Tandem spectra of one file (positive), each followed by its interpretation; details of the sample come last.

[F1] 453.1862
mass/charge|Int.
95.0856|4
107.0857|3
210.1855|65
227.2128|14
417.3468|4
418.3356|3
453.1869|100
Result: Unknown. Retention time: 301 s.

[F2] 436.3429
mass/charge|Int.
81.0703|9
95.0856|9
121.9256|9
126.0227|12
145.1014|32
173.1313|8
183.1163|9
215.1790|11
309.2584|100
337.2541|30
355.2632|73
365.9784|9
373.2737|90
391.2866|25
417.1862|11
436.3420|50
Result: Ion C26H46NO4+, likely [M+NH4]+ of C26H42O4; structure open. Class: Steroids and steroid derivatives. Confidence 0.87. Retention time: 302 s.
Fragment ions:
436.3420 = precursor
391.2866 = C24H39O4+
373.2737 = C24H37O3+
355.2632 = C24H35O2+
337.2541 = C24H33O+
309.2584 = C23H33+
215.1790 = C16H23+
183.1163 = C14H15+
145.1014 = C11H13+
95.0856 = C7H11+
81.0703 = C6H9+
Possible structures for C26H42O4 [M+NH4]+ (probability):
CCOC(=O)CCC(C)C1CCC2C3CCC4CC(O)CCC4(C)C3CC(=O)C12C (in silico) 13%
COC(=O)CCC(C)C1CCC2C3CCC4CC(OC)CCC4(C)C3CC(=O)C12C 6%
other 81%

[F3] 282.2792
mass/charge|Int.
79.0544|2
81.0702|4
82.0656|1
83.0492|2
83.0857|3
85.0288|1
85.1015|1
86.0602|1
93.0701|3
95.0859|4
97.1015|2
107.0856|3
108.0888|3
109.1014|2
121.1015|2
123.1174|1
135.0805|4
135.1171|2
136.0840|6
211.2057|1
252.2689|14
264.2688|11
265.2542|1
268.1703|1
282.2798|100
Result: The ion is C18H36NO+. Confidence 1.00. Retention time: 305 s.
Fragment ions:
282.2798 = precursor
265.2542 = C18H33O+
264.2688 = C18H34N+
252.2689 = C17H34N+
211.2057 = C14H27O+
135.1171 = C10H15+
123.1174 = C9H15+
121.1015 = C9H13+
109.1014 = C8H13+
107.0856 = C8H11+
97.1015 = C7H13+
95.0859 = C7H11+
93.0701 = C7H9+
86.0602 = C4H8NO+
85.1015 = C6H13+
83.0857 = C6H11+
83.0492 = C5H7O+
82.0656 = C5H8N+
81.0702 = C6H9+
79.0544 = C6H7+

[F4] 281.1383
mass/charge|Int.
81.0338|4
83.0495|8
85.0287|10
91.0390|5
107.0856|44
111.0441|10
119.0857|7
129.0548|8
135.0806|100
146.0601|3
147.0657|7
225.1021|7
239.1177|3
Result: The ion is C15H21O5+. Confidence 0.99. Retention time: 308 s.
Fragment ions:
147.0657 = C6H11O4+
135.0806 = C9H11O+
129.0548 = C6H9O3+
119.0857 = C9H11+
111.0441 = C6H7O2+
107.0856 = C8H11+
91.0390 = C3H7O3+
85.0287 = C4H5O2+
83.0495 = C5H7O+
81.0338 = C5H5O+
Possible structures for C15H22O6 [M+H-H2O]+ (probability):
Cc1ccc(C2OC(CO)C(O)C(C(O)CO)O2)cc1C 9%
Cc1ccc(C2OCC(O)C(C(O)C(O)CO)O2)c(C)c1 5%
other 86%

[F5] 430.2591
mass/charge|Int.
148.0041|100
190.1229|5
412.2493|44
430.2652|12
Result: No annotation. Retention time: 316 s.

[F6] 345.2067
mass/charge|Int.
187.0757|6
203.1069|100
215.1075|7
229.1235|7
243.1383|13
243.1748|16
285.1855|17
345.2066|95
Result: Ion C21H29O4+, likely [M+H]+ of C21H28O4; structure open. Class: Prenol lipids. Confidence 0.99. Retention time: 321 s.
Fragment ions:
345.2066 = precursor
285.1855 = C19H25O2+
243.1748 = C17H23O+
243.1383 = C16H19O2+
229.1235 = C15H17O2+
215.1075 = C14H15O2+
203.1069 = C13H15O2+
187.0757 = C12H11O2+
Possible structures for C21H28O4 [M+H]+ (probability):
COC(=O)C1(C)CCCC2(C)c3cc(O)c(C(C)C)cc3C(=O)CC12 13%
COC(=O)C1(C)CCCC2(C)c3cc(OC)c(C(C)=O)cc3CCC12 10%
COC(=O)C1(C)CCCC2(C)c3ccc(C(C)C)cc3OC(=O)CC12 5%
other 72%

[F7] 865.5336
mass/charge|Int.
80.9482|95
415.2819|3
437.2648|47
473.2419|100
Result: Unknown. Retention time: 326 s.

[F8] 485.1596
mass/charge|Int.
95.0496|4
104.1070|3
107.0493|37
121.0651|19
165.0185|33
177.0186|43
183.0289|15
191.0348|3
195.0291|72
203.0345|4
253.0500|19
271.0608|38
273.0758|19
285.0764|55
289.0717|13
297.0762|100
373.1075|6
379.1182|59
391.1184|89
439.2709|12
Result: Ion C29H25O7+, likely [M+H]+ of C29H24O7; structure open. Class: Diarylheptanoids. Confidence 1.00. Retention time: 332 s.
Fragment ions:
391.1184 = C23H19O6+
379.1182 = C22H19O6+
373.1075 = C23H17O5+
297.0762 = C17H13O5+
289.0717 = C15H13O6+
285.0764 = C16H13O5+
273.0758 = C15H13O5+
271.0608 = C15H11O5+
253.0500 = C15H9O4+
195.0291 = C9H7O5+
183.0289 = C8H7O5+
177.0186 = C9H5O4+
165.0185 = C8H5O4+
121.0651 = C8H9O+
107.0493 = C7H7O+
95.0496 = C6H7O+

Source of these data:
Species: Mus musculus
Acquired on: Q Exactive
Sample metadata: material: feces
Data set: IHCair BSH mouse fecal QE
